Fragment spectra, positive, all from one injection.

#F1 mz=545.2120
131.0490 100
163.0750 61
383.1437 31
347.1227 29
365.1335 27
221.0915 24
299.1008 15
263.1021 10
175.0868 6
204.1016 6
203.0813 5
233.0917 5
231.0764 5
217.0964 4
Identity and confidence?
Ion C27H33N2O10+, likely [M+H]+ of C27H32N2O10; structure open. Confidence 0.91. RT = 1.9 min.
Assigned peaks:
- 131.0490 C9H7O+
- 163.0750 C10H11O2+
- 175.0868 C10H11N2O+
- 203.0813 C11H11N2O2+
- 204.1016 C12H14NO2+
- 217.0964 C12H13N2O2+
- 221.0915 C11H13N2O3+
- 231.0764 C12H11N2O3+
- 233.0917 C12H13N2O3+
- 263.1021 C13H15N2O4+
- 299.1008 C13H17NO7+•
- 347.1227 C17H19N2O6+
- 365.1335 C17H21N2O7+
- 383.1437 C17H23N2O8+

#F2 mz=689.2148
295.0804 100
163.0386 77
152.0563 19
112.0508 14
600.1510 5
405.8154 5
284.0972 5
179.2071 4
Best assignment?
Unassigned. RT = 1.9 min

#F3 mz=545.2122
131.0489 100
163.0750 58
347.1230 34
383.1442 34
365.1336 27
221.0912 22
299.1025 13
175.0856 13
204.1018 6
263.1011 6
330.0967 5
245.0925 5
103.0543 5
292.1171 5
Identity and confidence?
Ion C27H33N2O10+, likely [M+H]+ of C27H32N2O10; structure open. Confidence 0.91. RT = 2.0 min.
Assigned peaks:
- 103.0543 C8H7+
- 131.0489 C9H7O+
- 163.0750 C10H11O2+
- 204.1018 C12H14NO2+
- 221.0912 C11H13N2O3+
- 245.0925 C13H13N2O3+
- 292.1171 C15H18NO5+
- 299.1025 C16H15N2O4+
- 330.0967 C17H16NO6+
- 347.1230 C17H19N2O6+
- 365.1336 C17H21N2O7+
- 383.1442 C17H23N2O8+

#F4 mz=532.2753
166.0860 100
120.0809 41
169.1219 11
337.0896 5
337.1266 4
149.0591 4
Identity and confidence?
Unassigned. RT = 2.0 min

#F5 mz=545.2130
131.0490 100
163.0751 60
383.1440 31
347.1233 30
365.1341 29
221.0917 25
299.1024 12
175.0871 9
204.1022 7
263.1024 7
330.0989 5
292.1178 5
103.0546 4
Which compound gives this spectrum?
Ion C27H33N2O10+, likely [M+H]+ of C27H32N2O10; structure open. Confidence 0.91. RT = 2.0 min.
Assigned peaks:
- 103.0546 C8H7+
- 131.0490 C9H7O+
- 163.0751 C10H11O2+
- 175.0871 C10H11N2O+
- 204.1022 C12H14NO2+
- 221.0917 C11H13N2O3+
- 263.1024 C13H15N2O4+
- 292.1178 C15H18NO5+
- 299.1024 C16H15N2O4+
- 347.1233 C17H19N2O6+
- 365.1341 C17H21N2O7+
- 383.1440 C17H23N2O8+

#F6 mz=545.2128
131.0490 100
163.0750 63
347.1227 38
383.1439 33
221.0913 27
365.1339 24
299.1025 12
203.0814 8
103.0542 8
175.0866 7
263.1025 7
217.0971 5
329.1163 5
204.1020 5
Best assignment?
Ion C27H33N2O10+, likely [M+H]+ of C27H32N2O10; structure open. Confidence 0.91. RT = 2.0 min.
Assigned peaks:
- 103.0542 C8H7+
- 131.0490 C9H7O+
- 163.0750 C10H11O2+
- 175.0866 C10H11N2O+
- 203.0814 C11H11N2O2+
- 204.1020 C12H14NO2+
- 217.0971 C12H13N2O2+
- 221.0913 C11H13N2O3+
- 263.1025 C13H15N2O4+
- 299.1025 C16H15N2O4+
- 347.1227 C17H19N2O6+
- 365.1339 C17H21N2O7+
- 383.1439 C17H23N2O8+

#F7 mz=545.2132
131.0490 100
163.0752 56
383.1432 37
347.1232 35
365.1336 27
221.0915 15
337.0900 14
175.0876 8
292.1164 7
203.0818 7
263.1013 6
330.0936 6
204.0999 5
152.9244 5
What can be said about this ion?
Ion C27H33N2O10+, likely [M+H]+ of C27H32N2O10; structure open. Confidence 0.90. RT = 2.0 min.
Assigned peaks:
- 131.0490 C9H7O+
- 163.0752 C10H11O2+
- 175.0876 C10H11N2O+
- 203.0818 C11H11N2O2+
- 221.0915 C11H13N2O3+
- 347.1232 C17H19N2O6+
- 365.1336 C17H21N2O7+

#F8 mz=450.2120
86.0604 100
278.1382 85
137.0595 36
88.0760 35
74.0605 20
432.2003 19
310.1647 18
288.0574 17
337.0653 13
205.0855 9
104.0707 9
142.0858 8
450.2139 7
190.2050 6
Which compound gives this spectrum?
Ion C23H32NO8+, likely [M+H]+ of C23H31NO8; structure open. Confidence 0.93. RT = 2.1 min.
Assigned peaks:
- 74.0605 C3H8NO+
- 86.0604 C4H8NO+
- 88.0760 C4H10NO+
- 104.0707 C4H10NO2+
- 137.0595 C8H9O2+
- 142.0858 C7H12NO2+
- 205.0855 C12H13O3+
- 278.1382 C15H20NO4+
- 310.1647 C16H24NO5+
- 432.2003 C23H30NO7+ (H2O lost)
- 450.2139 precursor

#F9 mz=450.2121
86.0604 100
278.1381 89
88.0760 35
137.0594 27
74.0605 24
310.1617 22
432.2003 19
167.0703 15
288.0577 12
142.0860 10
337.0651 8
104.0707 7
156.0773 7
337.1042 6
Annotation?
Ion C23H32NO8+, likely [M+H]+ of C23H31NO8; structure open. Confidence 0.93. RT = 2.1 min.
Assigned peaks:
- 74.0605 C3H8NO+
- 86.0604 C4H8NO+
- 88.0760 C4H10NO+
- 104.0707 C4H10NO2+
- 137.0594 C8H9O2+
- 142.0860 C7H12NO2+
- 167.0703 C9H11O3+
- 278.1381 C15H20NO4+
- 432.2003 C23H30NO7+ (H2O lost)

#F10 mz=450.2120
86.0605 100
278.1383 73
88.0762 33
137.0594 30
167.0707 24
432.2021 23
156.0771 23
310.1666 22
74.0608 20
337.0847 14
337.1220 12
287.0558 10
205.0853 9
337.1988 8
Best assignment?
Ion C23H32NO8+, likely [M+H]+ of C23H31NO8; structure open. Confidence 0.92. RT = 2.1 min.
Assigned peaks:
- 74.0608 C3H8NO+
- 86.0605 C4H8NO+
- 88.0762 C4H10NO+
- 137.0594 C8H9O2+
- 167.0707 C9H11O3+
- 205.0853 C12H13O3+
- 278.1383 C15H20NO4+
- 432.2021 C23H30NO7+ (H2O lost)

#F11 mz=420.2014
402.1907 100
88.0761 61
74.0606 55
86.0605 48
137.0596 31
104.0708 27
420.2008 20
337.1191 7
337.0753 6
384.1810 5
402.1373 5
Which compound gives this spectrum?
Ion C22H30NO7+, likely [M+H]+ of C22H29NO7; structure open. Confidence 0.95. RT = 2.5 min.
Assigned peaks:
- 74.0606 C3H8NO+
- 86.0605 C4H8NO+
- 88.0761 C4H10NO+
- 104.0708 C4H10NO2+
- 137.0596 C8H9O2+
- 384.1810 C22H26NO5+ (2 H2O lost)
- 402.1907 C22H28NO6+ (H2O lost)
- 420.2008 precursor

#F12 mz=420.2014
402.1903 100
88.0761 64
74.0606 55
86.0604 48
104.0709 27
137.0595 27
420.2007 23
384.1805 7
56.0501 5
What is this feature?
Ion C22H30NO7+, likely [M+H]+ of C22H29NO7; structure open. Confidence 0.95. RT = 2.5 min.
Assigned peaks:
- 56.0501 C3H6N+
- 74.0606 C3H8NO+
- 86.0604 C4H8NO+
- 88.0761 C4H10NO+
- 104.0709 C4H10NO2+
- 137.0595 C8H9O2+
- 384.1805 C22H26NO5+ (2 H2O lost)
- 402.1903 C22H28NO6+ (H2O lost)
- 420.2007 precursor

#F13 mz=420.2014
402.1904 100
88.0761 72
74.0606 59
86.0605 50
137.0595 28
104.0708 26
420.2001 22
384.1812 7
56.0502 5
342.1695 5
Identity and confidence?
Ion C22H30NO7+, likely [M+H]+ of C22H29NO7; structure open. Confidence 0.95. RT = 2.5 min.
Assigned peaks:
- 56.0502 C3H6N+
- 74.0606 C3H8NO+
- 86.0605 C4H8NO+
- 88.0761 C4H10NO+
- 104.0708 C4H10NO2+
- 137.0595 C8H9O2+
- 342.1695 C20H24NO4+ (C2H6O3 lost)
- 384.1812 C22H26NO5+ (2 H2O lost)
- 402.1904 C22H28NO6+ (H2O lost)
- 420.2001 precursor

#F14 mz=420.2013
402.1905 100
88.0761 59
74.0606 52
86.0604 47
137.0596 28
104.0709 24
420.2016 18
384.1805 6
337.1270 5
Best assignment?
Ion C22H30NO7+, likely [M+H]+ of C22H29NO7; structure open. Confidence 0.95. RT = 2.6 min.
Assigned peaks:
- 74.0606 C3H8NO+
- 86.0604 C4H8NO+
- 88.0761 C4H10NO+
- 104.0709 C4H10NO2+
- 137.0596 C8H9O2+
- 337.1270 C17H21O7+ (C5H9N lost)
- 384.1805 C22H26NO5+ (2 H2O lost)
- 402.1905 C22H28NO6+ (H2O lost)
- 420.2016 precursor

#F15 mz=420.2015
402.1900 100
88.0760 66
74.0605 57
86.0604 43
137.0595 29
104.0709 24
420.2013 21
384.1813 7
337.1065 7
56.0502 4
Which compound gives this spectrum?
Ion C22H30NO7+, likely [M+H]+ of C22H29NO7; structure open. Confidence 0.95. RT = 2.6 min.
Assigned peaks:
- 56.0502 C3H6N+
- 74.0605 C3H8NO+
- 86.0604 C4H8NO+
- 88.0760 C4H10NO+
- 104.0709 C4H10NO2+
- 137.0595 C8H9O2+
- 384.1813 C22H26NO5+ (2 H2O lost)
- 402.1900 C22H28NO6+ (H2O lost)
- 420.2013 precursor

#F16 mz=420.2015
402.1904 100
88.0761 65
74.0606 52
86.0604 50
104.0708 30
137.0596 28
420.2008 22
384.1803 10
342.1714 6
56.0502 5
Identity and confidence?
Ion C22H30NO7+, likely [M+H]+ of C22H29NO7; structure open. Confidence 0.95. RT = 2.6 min.
Assigned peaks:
- 56.0502 C3H6N+
- 74.0606 C3H8NO+
- 86.0604 C4H8NO+
- 88.0761 C4H10NO+
- 104.0708 C4H10NO2+
- 137.0596 C8H9O2+
- 342.1714 C20H24NO4+ (C2H6O3 lost)
- 384.1803 C22H26NO5+ (2 H2O lost)
- 402.1904 C22H28NO6+ (H2O lost)
- 420.2008 precursor

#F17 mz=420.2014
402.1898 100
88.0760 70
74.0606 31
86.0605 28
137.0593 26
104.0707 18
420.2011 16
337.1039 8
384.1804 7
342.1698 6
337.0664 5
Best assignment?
Ion C22H30NO7+, likely [M+H]+ of C22H29NO7; structure open. Confidence 0.95. RT = 2.8 min.
Assigned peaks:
- 74.0606 C3H8NO+
- 86.0605 C4H8NO+
- 88.0760 C4H10NO+
- 104.0707 C4H10NO2+
- 137.0593 C8H9O2+
- 342.1698 C20H24NO4+ (C2H6O3 lost)
- 384.1804 C22H26NO5+ (2 H2O lost)
- 402.1898 C22H28NO6+ (H2O lost)
- 420.2011 precursor

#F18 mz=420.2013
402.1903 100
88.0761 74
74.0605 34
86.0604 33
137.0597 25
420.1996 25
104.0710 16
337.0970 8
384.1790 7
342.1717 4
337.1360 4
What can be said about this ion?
Ion C22H30NO7+, likely [M+H]+ of C22H29NO7; structure open. Confidence 0.95. RT = 2.8 min.
Assigned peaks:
- 74.0605 C3H8NO+
- 86.0604 C4H8NO+
- 88.0761 C4H10NO+
- 104.0710 C4H10NO2+
- 137.0597 C8H9O2+
- 384.1790 C22H26NO5+ (2 H2O lost)
- 402.1903 C22H28NO6+ (H2O lost)
- 420.1996 precursor

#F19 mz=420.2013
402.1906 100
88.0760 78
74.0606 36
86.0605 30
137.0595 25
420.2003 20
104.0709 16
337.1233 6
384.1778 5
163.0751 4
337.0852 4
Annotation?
Ion C22H30NO7+, likely [M+H]+ of C22H29NO7; structure open. Confidence 0.95. RT = 2.8 min.
Assigned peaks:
- 74.0606 C3H8NO+
- 86.0605 C4H8NO+
- 88.0760 C4H10NO+
- 104.0709 C4H10NO2+
- 137.0595 C8H9O2+
- 163.0751 C10H11O2+
- 402.1906 C22H28NO6+ (H2O lost)
- 420.2003 precursor

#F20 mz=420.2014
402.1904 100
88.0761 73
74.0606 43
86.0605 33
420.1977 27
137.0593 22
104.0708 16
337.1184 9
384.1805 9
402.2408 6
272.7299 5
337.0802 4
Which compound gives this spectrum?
Ion C22H30NO7+, likely [M+H]+ of C22H29NO7; structure open. Confidence 0.95. RT = 2.8 min.
Assigned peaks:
- 74.0606 C3H8NO+
- 86.0605 C4H8NO+
- 88.0761 C4H10NO+
- 104.0708 C4H10NO2+
- 137.0593 C8H9O2+
- 384.1805 C22H26NO5+ (2 H2O lost)
- 402.1904 C22H28NO6+ (H2O lost)
- 420.1977 precursor

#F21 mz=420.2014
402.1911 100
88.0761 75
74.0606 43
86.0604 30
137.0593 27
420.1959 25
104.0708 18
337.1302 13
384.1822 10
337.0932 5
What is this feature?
Ion C22H30NO7+, likely [M+H]+ of C22H29NO7; structure open. Confidence 0.95. RT = 2.8 min.
Assigned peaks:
- 74.0606 C3H8NO+
- 86.0604 C4H8NO+
- 88.0761 C4H10NO+
- 104.0708 C4H10NO2+
- 137.0593 C8H9O2+
- 337.1302 C20H19NO4+•
- 402.1911 C22H28NO6+ (H2O lost)

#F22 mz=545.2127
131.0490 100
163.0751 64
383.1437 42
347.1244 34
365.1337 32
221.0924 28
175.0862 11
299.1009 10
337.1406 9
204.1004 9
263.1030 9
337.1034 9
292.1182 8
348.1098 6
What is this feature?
Ion C27H33N2O10+, likely [M+H]+ of C27H32N2O10; structure open. Confidence 0.90. RT = 3.0 min.
Assigned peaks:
- 131.0490 C9H7O+
- 163.0751 C10H11O2+
- 175.0862 C10H11N2O+
- 221.0924 C11H13N2O3+
- 263.1030 C13H15N2O4+
- 292.1182 C15H18NO5+
- 337.1034 C15H17N2O7+
- 337.1406 C16H21N2O6+
- 347.1244 C17H19N2O6+
- 365.1337 C17H21N2O7+
- 383.1437 C17H23N2O8+

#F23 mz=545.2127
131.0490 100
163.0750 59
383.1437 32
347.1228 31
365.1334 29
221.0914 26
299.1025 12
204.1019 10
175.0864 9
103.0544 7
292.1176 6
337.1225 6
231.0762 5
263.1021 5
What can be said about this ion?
Ion C27H33N2O10+, likely [M+H]+ of C27H32N2O10; structure open. Confidence 0.91. RT = 3.0 min.
Assigned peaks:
- 103.0544 C8H7+
- 131.0490 C9H7O+
- 163.0750 C10H11O2+
- 175.0864 C10H11N2O+
- 204.1019 C12H14NO2+
- 221.0914 C11H13N2O3+
- 231.0762 C12H11N2O3+
- 263.1021 C13H15N2O4+
- 292.1176 C15H18NO5+
- 299.1025 C16H15N2O4+
- 337.1225 C24H17O2+
- 347.1228 C17H19N2O6+
- 365.1334 C17H21N2O7+
- 383.1437 C17H23N2O8+

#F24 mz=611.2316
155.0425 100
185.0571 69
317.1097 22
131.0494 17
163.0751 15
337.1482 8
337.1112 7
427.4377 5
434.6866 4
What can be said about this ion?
Not annotated. RT = 3.0 min

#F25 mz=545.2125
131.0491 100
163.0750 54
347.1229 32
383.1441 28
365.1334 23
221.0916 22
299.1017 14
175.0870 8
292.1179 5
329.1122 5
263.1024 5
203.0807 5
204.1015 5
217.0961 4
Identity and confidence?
Ion C27H33N2O10+, likely [M+H]+ of C27H32N2O10; structure open. Confidence 0.90. RT = 3.0 min.
Assigned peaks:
- 131.0491 C9H7O+
- 163.0750 C10H11O2+
- 175.0870 C10H11N2O+
- 203.0807 C11H11N2O2+
- 204.1015 C12H14NO2+
- 221.0916 C11H13N2O3+
- 263.1024 C13H15N2O4+
- 292.1179 C15H18NO5+
- 299.1017 C16H15N2O4+
- 329.1122 C17H17N2O5+
- 347.1229 C17H19N2O6+
- 365.1334 C17H21N2O7+
- 383.1441 C17H23N2O8+

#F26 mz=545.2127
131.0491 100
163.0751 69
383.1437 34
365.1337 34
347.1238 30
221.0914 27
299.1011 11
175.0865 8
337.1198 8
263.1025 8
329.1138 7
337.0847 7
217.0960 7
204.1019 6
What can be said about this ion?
Ion C27H33N2O10+, likely [M+H]+ of C27H32N2O10; structure open. Confidence 0.91. RT = 3.0 min.
Assigned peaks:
- 131.0491 C9H7O+
- 163.0751 C10H11O2+
- 175.0865 C10H11N2O+
- 204.1019 C12H14NO2+
- 221.0914 C11H13N2O3+
- 263.1025 C13H15N2O4+
- 299.1011 C13H17NO7+•
- 329.1138 C17H17N2O5+
- 347.1238 C17H19N2O6+
- 365.1337 C17H21N2O7+
- 383.1437 C17H23N2O8+

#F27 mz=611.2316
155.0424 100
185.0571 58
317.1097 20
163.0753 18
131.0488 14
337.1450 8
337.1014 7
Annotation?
No annotation. RT = 3.0 min

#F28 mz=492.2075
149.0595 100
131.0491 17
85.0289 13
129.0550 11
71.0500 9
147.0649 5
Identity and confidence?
Ion C21H34NO12+, likely [M+NH4]+ of C21H30O12; structure open. Confidence 0.98. RT = 3.3 min.
Assigned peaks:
- 71.0500 C4H7O+
- 85.0289 C4H5O2+
- 129.0550 C6H9O3+
- 131.0491 C9H7O+
- 147.0649 C6H11O4+
- 149.0595 C9H9O2+

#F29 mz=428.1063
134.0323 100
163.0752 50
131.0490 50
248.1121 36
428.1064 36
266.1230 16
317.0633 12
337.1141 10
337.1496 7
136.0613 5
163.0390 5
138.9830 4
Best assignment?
No annotation. RT = 3.3 min

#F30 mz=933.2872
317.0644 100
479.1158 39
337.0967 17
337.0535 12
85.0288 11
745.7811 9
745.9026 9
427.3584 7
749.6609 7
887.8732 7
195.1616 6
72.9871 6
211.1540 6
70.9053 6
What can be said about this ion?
No confident match or formula. RT = 3.4 min

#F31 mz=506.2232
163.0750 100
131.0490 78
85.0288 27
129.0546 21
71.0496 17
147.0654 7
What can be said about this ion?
Ion C22H36NO12+, likely [M+NH4]+ of C22H32O12; structure open. Confidence 0.99. RT = 3.5 min.
Assigned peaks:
- 71.0496 C4H7O+
- 85.0288 C4H5O2+
- 129.0546 C6H9O3+
- 131.0490 C9H7O+
- 147.0654 C6H11O4+
- 163.0750 C10H11O2+
Structure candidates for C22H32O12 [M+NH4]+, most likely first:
- COc1cc(C=CCO)ccc1OC1OC(COC2OC(C)C(O)C(O)C2O)C(O)C(O)C1O (0.19)
- other (0.81)

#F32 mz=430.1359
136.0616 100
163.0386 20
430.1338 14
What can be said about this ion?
Ion C19H20N5O7+, likely [M+H]+ of C19H19N5O7; structure open. Likely class: Purine nucleosides. Confidence 1.00. RT = 3.6 min.
Assigned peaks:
- 136.0616 C5H6N5+
- 163.0386 C9H7O3+
- 430.1338 precursor
Structure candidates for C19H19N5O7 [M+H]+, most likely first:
- Nc1ncnc2c1ncn2C1OC(COC(=O)C=Cc2ccc(O)c(O)c2)C(O)C1O (in silico) (0.23)
- other (0.77)

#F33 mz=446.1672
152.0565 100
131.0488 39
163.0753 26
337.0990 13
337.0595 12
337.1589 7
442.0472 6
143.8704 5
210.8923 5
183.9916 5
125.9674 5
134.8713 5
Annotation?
Unknown. RT = 3.6 min

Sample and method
Species: Alpinia officinarum
Instrument: Orbitrap Fusion
Material: stem
Setting: botanical garden, adult live plants
Dataset: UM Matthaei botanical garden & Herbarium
Tags: Plant peptides
